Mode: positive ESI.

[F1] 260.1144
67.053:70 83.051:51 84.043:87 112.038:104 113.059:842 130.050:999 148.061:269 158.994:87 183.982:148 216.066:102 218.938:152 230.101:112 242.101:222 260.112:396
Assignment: Likely formula C11H17NO6 ([M+H]+, ion C11H18NO6+). Elutes at 1.8 min.
Peaks:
67.053: C5H7+
84.043: C4H6NO+
112.038: C5H6NO2+
113.059: C6H9O2+
130.050: C5H8NO3+
148.061: C5H10NO4+
230.101: C10H16NO5+
242.101: C11H16NO5+
260.112: C11H18NO6+ precursor

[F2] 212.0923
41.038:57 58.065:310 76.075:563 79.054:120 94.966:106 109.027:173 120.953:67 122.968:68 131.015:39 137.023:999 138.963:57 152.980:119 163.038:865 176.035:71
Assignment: Likely formula C10H13NO4 ([M+H]+, ion C10H14NO4+). Elutes at 1.7 min.
Candidates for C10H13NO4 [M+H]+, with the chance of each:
2,3-dihydroxy-N-(3-hydroxypropyl)benzamide, O=C(NCCCO)c1cccc(O)c1O 0.24
2,5-dihydroxy-N-(3-hydroxypropyl)benzamide, O=C(NCCCO)c1cc(O)ccc1O (in silico) 0.03
not listed 0.73
Peaks:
41.038: C3H5+
58.065: C3H8N+
76.075: C3H10NO+
79.054: C6H7+
109.027: C6H5O2+
137.023: C7H5O3+
163.038: C9H7O3+

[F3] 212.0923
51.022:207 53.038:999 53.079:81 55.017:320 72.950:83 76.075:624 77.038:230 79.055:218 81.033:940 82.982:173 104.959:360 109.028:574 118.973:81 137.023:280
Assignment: Likely formula C10H13NO4 ([M+H]+, ion C10H14NO4+). Elutes at 1.7 min.
Candidates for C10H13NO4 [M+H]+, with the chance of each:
2,3-dihydroxy-N-(3-hydroxypropyl)benzamide, O=C(NCCCO)c1cccc(O)c1O 0.32
2,5-dihydroxy-N-(2-hydroxypropyl)benzamide, CC(O)CNC(=O)c1cc(O)ccc1O 0.04
2,5-dihydroxy-N-(3-hydroxypropyl)benzamide, O=C(NCCCO)c1cc(O)ccc1O (in silico) 0.04
not listed 0.60
Peaks:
51.022: C4H3+
53.038: C4H5+
55.017: C3H3O+
76.075: C3H10NO+
77.038: C6H5+
79.055: C6H7+
81.033: C5H5O+
109.028: C6H5O2+
137.023: C7H5O3+

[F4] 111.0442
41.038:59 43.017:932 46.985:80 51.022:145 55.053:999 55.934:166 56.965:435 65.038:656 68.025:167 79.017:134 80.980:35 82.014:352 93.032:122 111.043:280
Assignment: Likely formula C6H6O2 ([M+H]+, ion C6H7O2+). Elutes at 1.6 min.
Peaks:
41.038: C3H5+
43.017: C2H3O+
51.022: C4H3+
55.053: C4H7+
65.038: C5H5+
79.017: C5H3O+
93.032: C6H5O+
111.043: C6H7O2+ precursor

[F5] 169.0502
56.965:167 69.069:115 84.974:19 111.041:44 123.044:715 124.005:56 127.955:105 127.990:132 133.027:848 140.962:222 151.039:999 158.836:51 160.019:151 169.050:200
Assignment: Likely formula C8H8O4 ([M+H]+, ion C8H9O4+). Elutes at 1.8 min.
Peaks:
69.069: C5H9+
123.044: C7H7O2+
133.027: C8H5O2+
151.039: C8H7O3+
169.050: C8H9O4+ precursor

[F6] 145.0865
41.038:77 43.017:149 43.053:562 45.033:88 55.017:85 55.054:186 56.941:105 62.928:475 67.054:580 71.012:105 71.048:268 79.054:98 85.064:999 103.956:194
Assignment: Likely formula C7H12O3 ([M+H]+, ion C7H13O3+). Elutes at 1.7 min.
Peaks:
41.038: C3H5+
43.017: C2H3O+
43.053: C3H7+
45.033: C2H5O+
55.017: C3H3O+
55.054: C4H7+
67.054: C5H7+
71.012: C3H3O2+
79.054: C6H7+
85.064: C5H9O+

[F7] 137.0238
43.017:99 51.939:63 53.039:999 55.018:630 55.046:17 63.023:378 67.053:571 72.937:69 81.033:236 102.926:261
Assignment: Ion formula C7H5O3+; adduct and structure open. May be an in-source fragment. Elutes at 1.6 min.
Peaks:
53.039: C4H5+
55.018: C3H3O+
63.023: C5H3+
81.033: C5H5O+

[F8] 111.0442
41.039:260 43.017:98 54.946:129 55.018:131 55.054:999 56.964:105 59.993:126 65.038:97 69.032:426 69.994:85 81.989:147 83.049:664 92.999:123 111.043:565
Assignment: Ion formula C6H7O2+; adduct and structure open. Elutes at 1.6 min.
Candidates, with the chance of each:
Hydroquinone, Oc1ccc(O)cc1 as [M+H]+ 0.15
5-acetyloxolan-2-one, CC(=O)C1CCC(=O)O1 as [M+H-H2O]+ 0.06
not listed 0.79
Peaks:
41.039: C3H5+
43.017: C2H3O+
55.018: C3H3O+
55.054: C4H7+
65.038: C5H5+
69.032: C4H5O+
83.049: C5H7O+
111.043: C6H7O2+ precursor

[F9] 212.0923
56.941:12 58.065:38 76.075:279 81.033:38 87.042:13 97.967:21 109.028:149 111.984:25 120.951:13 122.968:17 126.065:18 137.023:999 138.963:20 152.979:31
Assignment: Likely formula C10H13NO4 ([M+H]+, ion C10H14NO4+). Elutes at 1.7 min.
Candidates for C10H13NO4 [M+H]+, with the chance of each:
2,3-dihydroxy-N-(3-hydroxypropyl)benzamide, O=C(NCCCO)c1cccc(O)c1O 0.25
2,5-dihydroxy-N-(3-hydroxypropyl)benzamide, O=C(NCCCO)c1cc(O)ccc1O (in silico) 0.03
not listed 0.72
Peaks:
76.075: C3H10NO+
109.028: C6H5O2+
137.023: C7H5O3+

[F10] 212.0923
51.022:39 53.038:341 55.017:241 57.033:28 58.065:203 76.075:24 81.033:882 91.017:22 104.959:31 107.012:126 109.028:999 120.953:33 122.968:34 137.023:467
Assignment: Likely formula C10H13NO4 ([M+H]+, ion C10H14NO4+). Class: Benzene and substituted derivatives. Elutes at 1.7 min.
Candidates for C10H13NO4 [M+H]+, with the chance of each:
2,3-dihydroxy-N-(3-hydroxypropyl)benzamide, O=C(NCCCO)c1cccc(O)c1O 0.32
2,5-dihydroxy-N-(2-hydroxypropyl)benzamide, CC(O)CNC(=O)c1cc(O)ccc1O 0.04
2,5-dihydroxy-N-(3-hydroxypropyl)benzamide, O=C(NCCCO)c1cc(O)ccc1O (in silico) 0.04
not listed 0.60
Peaks:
53.038: C4H5+
55.017: C3H3O+
58.065: C3H8N+
81.033: C5H5O+
109.028: C6H5O2+
137.023: C7H5O3+

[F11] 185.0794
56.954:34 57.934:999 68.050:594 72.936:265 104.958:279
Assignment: Unknown. Elutes at 1.8 min.

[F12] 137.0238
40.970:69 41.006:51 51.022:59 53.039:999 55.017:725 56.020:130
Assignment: Ion formula C7H5O3+; adduct and structure open. May be an in-source fragment. Elutes at 1.8 min.
Peaks:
51.022: C4H3+
53.039: C4H5+
55.017: C3H3O+

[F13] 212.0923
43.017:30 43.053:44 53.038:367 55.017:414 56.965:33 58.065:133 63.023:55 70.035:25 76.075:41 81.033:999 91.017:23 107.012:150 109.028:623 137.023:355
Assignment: Likely formula C10H13NO4 ([M+H]+, ion C10H14NO4+). Elutes at 1.6 min.
Candidates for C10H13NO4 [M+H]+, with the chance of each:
2,3-dihydroxy-N-(3-hydroxypropyl)benzamide, O=C(NCCCO)c1cccc(O)c1O 0.32
2,5-dihydroxy-N-(2-hydroxypropyl)benzamide, CC(O)CNC(=O)c1cc(O)ccc1O 0.04
2,5-dihydroxy-N-(3-hydroxypropyl)benzamide, O=C(NCCCO)c1cc(O)ccc1O (in silico) 0.04
not listed 0.60
Peaks:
43.053: C3H7+
53.038: C4H5+
55.017: C3H3O+
58.065: C3H8N+
63.023: C5H3+
76.075: C3H10NO+
81.033: C5H5O+
109.028: C6H5O2+
137.023: C7H5O3+

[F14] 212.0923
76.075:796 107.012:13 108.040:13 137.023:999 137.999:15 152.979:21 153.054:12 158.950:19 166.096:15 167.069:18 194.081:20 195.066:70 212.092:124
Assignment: Likely formula C10H13NO4 ([M+H]+, ion C10H14NO4+). Class: Benzene and substituted derivatives. Elutes at 1.7 min.
Candidates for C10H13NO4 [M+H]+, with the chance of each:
2,3-dihydroxy-N-(3-hydroxypropyl)benzamide, O=C(NCCCO)c1cccc(O)c1O 0.25
2,5-dihydroxy-N-(3-hydroxypropyl)benzamide, O=C(NCCCO)c1cc(O)ccc1O (in silico) 0.03
not listed 0.72
Peaks:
76.075: C3H10NO+
137.023: C7H5O3+
212.092: C10H14NO4+ precursor

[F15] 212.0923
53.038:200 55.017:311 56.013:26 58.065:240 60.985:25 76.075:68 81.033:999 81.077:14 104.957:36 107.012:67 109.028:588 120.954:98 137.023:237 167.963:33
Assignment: Likely formula C10H13NO4 ([M+H]+, ion C10H14NO4+). Class: Benzene and substituted derivatives. Elutes at 1.7 min.
Candidates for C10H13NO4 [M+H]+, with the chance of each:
2,3-dihydroxy-N-(3-hydroxypropyl)benzamide, O=C(NCCCO)c1cccc(O)c1O 0.32
2,5-dihydroxy-N-(2-hydroxypropyl)benzamide, CC(O)CNC(=O)c1cc(O)ccc1O 0.04
2,5-dihydroxy-N-(3-hydroxypropyl)benzamide, O=C(NCCCO)c1cc(O)ccc1O (in silico) 0.04
not listed 0.60
Peaks:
53.038: C4H5+
55.017: C3H3O+
58.065: C3H8N+
76.075: C3H10NO+
81.033: C5H5O+
109.028: C6H5O2+
137.023: C7H5O3+

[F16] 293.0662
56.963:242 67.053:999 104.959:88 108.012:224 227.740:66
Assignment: Not annotated. Elutes at 1.7 min.

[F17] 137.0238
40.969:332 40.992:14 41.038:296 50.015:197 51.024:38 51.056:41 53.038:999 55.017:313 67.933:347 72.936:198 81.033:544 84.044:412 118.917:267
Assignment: Ion formula C7H5O3+; adduct and structure open. Elutes at 1.8 min.
Candidates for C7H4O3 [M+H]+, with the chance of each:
furo[3,2-b]pyran-2-one, O=c1cc2occcc-2o1 0.11
2-oxabicyclo[4.2.0]octa-1(6),3-diene-5,8-dione, O=C1Cc2c1occc2=O 0.04
2,4-dioxabicyclo[3.2.2]nona-1(7),5,8-trien-3-one, O=C1Oc2ccc(cc2)O1 0.03
not listed 0.82
Peaks:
50.015: C4H2+•
53.038: C4H5+
55.017: C3H3O+
81.033: C5H5O+

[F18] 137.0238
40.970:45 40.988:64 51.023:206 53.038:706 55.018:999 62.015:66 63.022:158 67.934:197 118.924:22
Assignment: Ion formula C7H5O3+; adduct and structure open. Elutes at 1.7 min.
Peaks:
51.023: C4H3+
53.038: C4H5+
55.018: C3H3O+
63.022: C5H3+

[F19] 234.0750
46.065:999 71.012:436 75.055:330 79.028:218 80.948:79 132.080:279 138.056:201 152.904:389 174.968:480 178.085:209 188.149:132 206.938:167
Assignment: Likely formula C10H13NO4 ([M+Na]+, ion C10H13NNaO4+). Another ion of the same compound would help confirm this. Elutes at 1.7 min.
Peaks:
46.065: C2H8N+
71.012: C3H3O2+
132.080: C9H10N+

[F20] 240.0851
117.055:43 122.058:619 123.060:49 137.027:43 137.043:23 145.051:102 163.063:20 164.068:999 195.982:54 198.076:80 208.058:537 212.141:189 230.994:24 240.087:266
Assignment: Not annotated. Elutes at 1.6 min.

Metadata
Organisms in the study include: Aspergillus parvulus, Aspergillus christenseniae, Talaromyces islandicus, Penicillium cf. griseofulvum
Instrument: 6545 Q-TOF LC/MS
Project: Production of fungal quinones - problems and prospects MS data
Tags: Penicillium, quinones, toluquinone, terreic acid, anthraquinones
Accession: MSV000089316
